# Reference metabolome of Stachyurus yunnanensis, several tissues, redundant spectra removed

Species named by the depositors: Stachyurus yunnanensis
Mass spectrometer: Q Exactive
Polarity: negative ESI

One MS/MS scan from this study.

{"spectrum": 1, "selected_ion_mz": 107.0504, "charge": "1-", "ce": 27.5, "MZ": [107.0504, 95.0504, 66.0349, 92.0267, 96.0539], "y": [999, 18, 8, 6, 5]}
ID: Ion formula C7H7O-; adduct and structure open.
Peak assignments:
- m/z 92.0267 C6H4O-•
- m/z 107.0504 C7H7O- precursor
